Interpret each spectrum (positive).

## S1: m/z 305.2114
95.0861:72[C7H11+] 97.0653:54[C6H9O+] 109.1020:41[C8H13+] 111.0811:42[C7H11O+] 121.1015:63[C9H13+] 133.1016:48[C10H13+] 137.0964:47[C9H13O+] 149.0965:50[C10H13O+] 149.1329:44[C11H17+] 189.1276:65[C13H17O+] 191.1438:74[C13H19O+] 269.1907:43[C19H25O+ (2 H2O lost)] 287.2024:100[C19H27O2+ (H2O lost)] 305.2115:75[C19H29O3+ (precursor)]
The ion is C19H29O3+. (p = 1.00). RT = 16.2 min

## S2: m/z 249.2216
67.0552:47[C5H7+] 69.0706:21[C5H9+] 81.0706:54[C6H9+] 93.0707:34[C7H9+] 95.0862:67[C7H11+] 107.0861:27[C8H11+] 109.1017:47[C8H13+] 121.1017:58[C9H13+] 135.1172:100[C10H15+] 137.0597:19 149.1329:59[C11H17+] 161.0966:30 231.2113:25[C17H27+ (H2O lost)] 249.2214:47[C17H29O+ (precursor)]
The ion is C17H29O+. (p = 1.00). RT = 16.2 min

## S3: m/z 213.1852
57.0709:38[C4H9+] 69.0707:66[C5H9+] 81.0707:58[C6H9+] 83.0862:46[C6H11+] 93.0704:38[C7H9+] 95.0861:70[C7H11+] 97.1017:40[C7H13+] 107.0861:42[C8H11+] 111.0807:30[C7H11O+] 121.1016:64 123.1174:29[C9H15+ (C4H10O2 lost)] 135.1172:100[C10H15+ (C3H10O2 lost)] 177.1644:53[C13H21+ (2 H2O lost)] 213.1857:29[C13H25O2+ (precursor)]
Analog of FA 14:1; mass difference -14.0157, -CH2. Ion C13H25O2+, neutral C13H24O2. Reads as one CH2 fewer (demethylated form or lower homolog). The link is tentative. RT = 16.3 min

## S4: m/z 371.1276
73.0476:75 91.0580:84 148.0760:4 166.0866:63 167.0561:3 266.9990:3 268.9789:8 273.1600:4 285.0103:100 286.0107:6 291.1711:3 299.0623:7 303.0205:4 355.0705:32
No confident match or formula. RT = 16.3 min

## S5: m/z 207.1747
81.0706:13[C6H9+] 95.0860:26[C7H11+] 107.0496:18 107.0861:11[C8H11+] 109.1016:20[C8H13+ (C6H10O lost)] 119.0861:14[C9H11+ (C5H12O lost)] 121.1013:12[C9H13+ (C5H10O lost)] 123.1172:12[C9H15+ (C5H8O lost)] 133.1013:15[C10H13+ (C4H10O lost)] 147.1172:13[C11H15+ (C3H8O lost)] 149.1326:10[C11H17+ (C3H6O lost)] 161.1328:11[C12H17+ (C2H6O lost)] 189.1642:47[C14H21+ (H2O lost)] 207.1748:100[C14H23O+ (precursor)]
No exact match. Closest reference: b-Caryophyllene oxide, C=C1CCC2OC2(C)CCC2C1CC2(C)C ([M+H]+ 221.1900), shifted by -14.0157 (-CH2). That gives C14H22O ([M+H]+). Probably one CH2 fewer (demethylated form or lower homolog); the site is not known. The scaffold is a hypothesis. RT = 16.4 min

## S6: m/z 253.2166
67.0552:28[C5H7+] 69.0708:78[C5H9+] 81.0707:62[C6H9+] 83.0863:52[C6H11+] 95.0862:100[C7H11+] 97.1018:48[C7H13+] 107.0859:28[C8H11+] 109.1017:75[C8H13+] 111.1174:31[C8H15+] 121.1015:35[C9H13+] 133.1014:32[C10H13+] 135.1172:29[C10H15+] 147.1172:32 217.1955:61[C16H25+ (2 H2O lost)]
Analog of FA 18:1; mass difference -30.0470, -C2H6. Likely C16H28O2, observed as [M+H]+. The scaffold is a hypothesis. RT = 16.4 min

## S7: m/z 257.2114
67.0552:13[C5H7+] 81.0706:37[C6H9+] 83.0862:21[C6H11+] 95.0862:43[C7H11+] 97.1019:17[C7H13+] 107.0860:19[C8H11+] 109.1017:31[C8H13+] 121.1016:100[C9H13+] 122.1050:15 123.1171:19[C9H15+] 135.1171:15[C10H15+] 161.1330:12 203.1797:18[C15H23+ (3 H2O lost)] 221.1906:17[C15H25O+ (2 H2O lost)]
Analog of FA 18:1;O2; mass difference -58.0419, -C3H6O. Likely C15H28O3, observed as [M+H]+. Treat the relationship as a lead only. RT = 16.4 min

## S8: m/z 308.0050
69.0705:4 81.0705:5 93.0704:4 95.0861:6 107.0859:4 111.0809:8 133.1013:4 204.0122:4[C10H6NO2S+] 216.0119:23[C11H6NO2S+ (C2H4O2S lost)] 229.0202:8[C12H7NO2S+•] 261.9996:42[C12H8NO2S2+ (CH2O2 lost)] 275.0255:12[C13H9NO4S+•] 289.1828:4 308.0052:100[C13H10NO4S2+ (precursor)]
Ion C13H10NO4S2+, likely [M+H]+ of C13H9NO4S2; structure open. (p = 0.91). RT = 16.5 min

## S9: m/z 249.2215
67.0551:60[C5H7+] 81.0706:66[C6H9+] 93.0706:64[C7H9+] 95.0861:96[C7H11+] 107.0861:44[C8H11+] 109.1016:52[C8H13+] 113.0601:31 121.1015:70[C9H13+] 135.1173:100[C10H15+] 137.0597:26 149.1331:58[C11H17+] 161.0966:51 231.2105:22[C17H27+ (H2O lost)] 249.2222:26[C17H29O+ (precursor)]
The ion is C17H29O+. (p = 1.00). RT = 16.6 min

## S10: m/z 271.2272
57.0708:37[C4H9+] 69.0707:100[C5H9+] 71.0864:36[C5H11+] 81.0706:94[C6H9+] 83.0863:84[C6H11+] 95.0861:98[C7H11+] 97.1019:76[C7H13+] 109.1017:57[C8H13+] 119.0858:39[C9H11+] 123.1171:38[C9H15+] 133.1013:43[C10H13+] 137.1327:53[C10H17+] 147.1173:42[C11H15+] 217.1950:64[C16H25+ (3 H2O lost)]
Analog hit: Nephrosteranic acid | CCCCCCCCCCCC1OC(=O)C(C)C1C(=O)O | [M+H]+ | delta -27.9949 | -CO. Formula C16H30O3, [M+H]+. The link is tentative. RT = 16.6 min

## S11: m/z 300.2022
69.0708:7[C5H9+] 71.0863:4 81.0706:11[C6H9+] 83.0862:4[C6H11+] 89.0604:100[C4H9O2+] 95.0861:14[C7H11+] 109.1017:7[C8H13+] 133.0863:58[C6H13O3+] 135.1172:7[C10H15+] 156.0657:22[C7H10NO3+] 177.1124:11 265.1436:7 283.1757:7[C12H27O7+ (NH3 lost)] 283.2647:4
The ion is C12H30NO7+. (p = 1.00). RT = 16.6 min

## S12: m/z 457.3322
95.0862:17[C7H11+] 109.1017:22[C8H13+] 119.0859:16[C9H11+] 149.0964:100[C10H13O+] 161.1325:18[C12H17+] 173.1329:17[C13H17+] 175.1486:26[C13H19+] 177.1643:22[C13H21+] 187.1485:28[C14H19+] 189.1642:23[C14H21+] 193.1593:20[C13H21O+] 217.1591:18[C15H21O+] 233.1539:22[C15H21O2+] 411.3262:22[C28H43O2+ (CH2O2 lost)]
Ion C29H45O4+, likely [M+H]+ of C29H44O4; structure open. (p = 0.86). RT = 16.8 min.
Structure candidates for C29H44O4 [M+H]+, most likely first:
- 30-Norhederagenin, C=C1CCC2(C(=O)O)CCC3(C)C(=CCC4C5(C)CCC(O)C(C)(CO)C5CCC43C)C2C1, p=0.11
- CC(C)=CCCC1=C2C(CC3(C)C2CC(O)C2C4(C)CCC(O)C(C)C4CCC23C)OC1=O, p=0.04
- not listed, p=0.85

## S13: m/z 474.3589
109.1016:16[C8H13+] 119.0861:17[C9H11+] 149.0965:100[C10H13O+] 175.1485:22[C13H19+] 177.1643:26[C13H21+] 187.1482:16[C14H19+] 189.1639:16[C14H21+] 193.1588:23[C13H21O+] 217.1597:24[C15H21O+] 233.1543:28[C15H21O2+] 393.3157:39[C28H41O+ (CH7NO3 lost)] 411.3260:77[C28H43O2+ (CH5NO2 lost)] 421.3109:19[C29H41O2+ (2 H2O + NH3 lost)] 439.3216:49[C29H43O3+ (H2O + NH3 lost)]
The ion is C29H48NO4+. (p = 1.00). RT = 16.8 min

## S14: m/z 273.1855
57.0708:21[C4H9+] 81.0706:21[C6H9+] 83.0862:22[C6H11+] 95.0862:24[C7H11+] 109.1019:19[C8H13+] 131.0859:30[C10H11+] 157.1017:19[C12H13+] 171.1160:30 185.1332:20[C14H17+ (C4H8O2 lost)] 189.0918:20[C12H13O2+ (C6H12 lost)] 203.1070:29[C13H15O2+ (C5H10 lost)] 227.1796:95[C17H23+ (CH2O2 lost)] 255.1748:31[C18H23O+ (H2O lost)] 273.1875:100[C18H25O2+ (precursor)]
The ion is C18H25O2+. (p = 0.97). RT = 17.0 min

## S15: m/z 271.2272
57.0709:55[C4H9+] 67.0552:32[C5H7+] 69.0708:85[C5H9+] 71.0499:65[C4H7O+] 81.0706:70[C6H9+] 83.0862:78[C6H11+] 85.0655:70[C5H9O+] 95.0862:100[C7H11+] 97.1018:78[C7H13+] 109.1016:72[C8H13+] 111.1174:40[C8H15+] 123.1174:50[C9H15+] 135.1173:44[C10H15+] 217.1956:33
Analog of FA 16:1; mass difference +15.9949, +O. Likely C16H30O3, observed as [M+H]+. Likely change: an extra oxygen (hydroxylated or oxidized form). The scaffold is a hypothesis. RT = 17.4 min

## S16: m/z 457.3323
95.0862:53[C7H11+] 107.0862:39[C8H11+] 109.1016:42[C8H13+] 119.0861:49[C9H11+] 121.1016:79[C9H13+] 149.1328:45[C11H17+] 161.1328:46[C12H17+] 173.1329:35[C13H17+] 175.1487:48[C13H19+] 177.1642:100[C13H21+] 185.1329:37[C14H17+] 187.1486:41[C14H19+] 189.1643:65[C14H21+] 203.1804:38[C15H23+]
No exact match. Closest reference: Betulonic acid, C=C(C)C1CCC2(C(=O)O)CCC3(C)C(CCC4C5(C)CCC(=O)C(C)(C)C5CCC43C)C12 ([M+H]+ 455.3520), shifted by +1.9793 (+O -CH2). Formula C29H44O4, [M+H]+. The link is tentative. RT = 17.5 min

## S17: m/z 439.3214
81.0705:25[C6H9+] 85.1018:26[C6H13+] 89.0603:68 95.0860:42[C7H11+] 98.9848:33 109.1018:34[C8H13+] 121.1016:68[C9H13+] 133.0863:33 149.1331:44[C11H17+] 161.1328:32[C12H17+] 175.1487:29[C13H19+] 177.1642:100[C13H21+] 189.1638:40[C14H21+] 203.1800:35[C15H23+]
The ion is C29H43O3+. (p = 1.00). RT = 17.5 min

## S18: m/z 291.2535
57.0708:27[C4H9+] 71.0864:30[C5H11+] 81.0707:7[C6H9+] 83.0861:7[C6H11+] 85.1019:31[C6H13+] 89.0604:100 107.0860:3 121.0289:16 133.0861:11 151.0965:10[C6H15O4+] 165.0921:3 166.0869:3 197.0598:4 273.1855:4
Ion C16H35O4+, likely [M+H]+ of C16H34O4; structure open. (p = 0.95). RT = 17.6 min.
Structure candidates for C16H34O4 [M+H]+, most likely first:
- 2-[2-(2-decoxyethoxy)ethoxy]ethanol, CCCCCCCCCCOCCOCCOCCO, p=0.52
- 2-[2-(2-decan-2-yloxyethoxy)ethoxy]ethanol, CCCCCCCCC(C)OCCOCCOCCO, p=0.04
- not listed, p=0.44

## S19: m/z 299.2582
55.0552:14[C4H7+] 57.0708:13[C4H9+] 69.0706:49[C5H9+] 71.0863:16[C5H11+] 81.0705:59[C6H9+] 83.0863:59[C6H11+] 89.0603:100 95.0861:64[C7H11+] 97.1016:54[C7H13+] 109.1015:77[C8H13+] 111.1174:28[C8H15+] 123.1170:56[C9H15+] 133.0863:46 149.1324:14[C11H17+]
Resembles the [M+H]+ spectrum of FOH 18:2 (m/z 267.2682); the precursor differs by +O2. That gives C18H34O3 ([M+H]+). The scaffold is a hypothesis. RT = 17.8 min

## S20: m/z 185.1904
55.0551:45[C4H7+] 69.0708:100[C5H9+] 81.0706:29[C6H9+] 83.0862:65[C6H11+] 93.0705:26 95.0862:14[C7H11+ (C5H14O lost)] 97.0655:27 97.1019:50[C7H13+ (C5H12O lost)] 107.0859:33 111.0809:13 117.9799:59 121.1016:35 139.1120:16 167.1069:15
Ion C12H25O+, likely [M+H]+ of C12H24O; structure open. (p = 0.95). RT = 17.9 min

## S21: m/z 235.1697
57.0707:15[C4H9+] 81.0708:9[C6H9+] 95.0862:28[C7H11+] 101.0603:15[C5H9O2+] 107.0857:8[C8H11+] 109.1016:10[C8H13+] 119.0857:10[C9H11+] 121.1023:9[C9H13+] 133.1017:8[C10H13+] 175.1479:9[C13H19+ (C2H4O2 lost)] 179.1067:13[C11H15O2+ (C4H8 lost)] 217.1597:79[C15H21O+ (H2O lost)] 217.1953:33 235.1696:100[C15H23O2+ (precursor)]
Ion C15H23O2+, likely [M+H]+ of C15H22O2; structure open. Likely class: Prenol lipids. (p = 0.91). RT = 18.0 min.
Structure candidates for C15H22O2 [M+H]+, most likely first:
- Valerenic acid, CC(=CC1CCC(C)C2CCC(C)=C12)C(=O)O, p=0.34
- Costic acid, C=C(C(=O)O)C1CCC2(C)CCCC(=C)C2C1, p=0.03
- not listed, p=0.63

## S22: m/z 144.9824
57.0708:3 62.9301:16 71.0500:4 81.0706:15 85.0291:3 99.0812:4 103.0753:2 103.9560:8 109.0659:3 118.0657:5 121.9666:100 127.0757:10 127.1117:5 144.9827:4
Not annotated. RT = 18.0 min

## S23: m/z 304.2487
55.0554:2 57.0707:2 69.0342:2 69.0707:34[C5H9+] 111.1173:100[C8H15+] 113.0604:2 199.1701:3 268.9195:2
The ion is C16H34NO4+. Likely class: Carboxylic acids and derivatives. (p = 1.00). RT = 18.9 min

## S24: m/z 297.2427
57.0708:98[C4H9+] 69.0707:35[C5H9+] 71.0863:58[C5H11+] 81.0707:84[C6H9+] 83.0500:26[C5H7O+] 83.0864:75[C6H11+] 85.0657:21[C5H9O+] 85.1021:36[C6H13+] 95.0860:100[C7H11+] 97.1018:73[C7H13+] 107.0855:21 109.1018:90[C8H13+] 281.0521:22 283.0305:22
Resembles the [M+H-2H2O]+ spectrum of 9,10-Dihydroxystearic acid (CCCCCCCCC(O)C(O)CCCCCCCC(=O)O, m/z 281.2475); the precursor differs by +O. That gives C18H33O3+. The link is tentative. RT = 19.4 min

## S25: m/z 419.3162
57.0708:30[C4H9+] 71.0864:66[C5H11+] 78.9202:4 85.1018:40[C6H13+] 95.0862:6[C7H11+] 149.0237:100[C8H5O3+] 191.2299:5 207.0133:5 210.7923:5 371.2930:5 403.1701:6
Formula C26H42O4 ([M+H]+), rings plus double bonds: 6. No structure assigned. RT = 19.6 min

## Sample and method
Sample origin: Mus musculus
Mass spectrometer: Q-Exactive
Study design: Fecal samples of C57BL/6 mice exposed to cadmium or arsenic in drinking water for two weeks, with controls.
Medium: drinking water
Time: 2 weeks exposure
Method: nanoLC Q-Exactive positive DDA
Strain: C57BL/6
Material: feces
Study: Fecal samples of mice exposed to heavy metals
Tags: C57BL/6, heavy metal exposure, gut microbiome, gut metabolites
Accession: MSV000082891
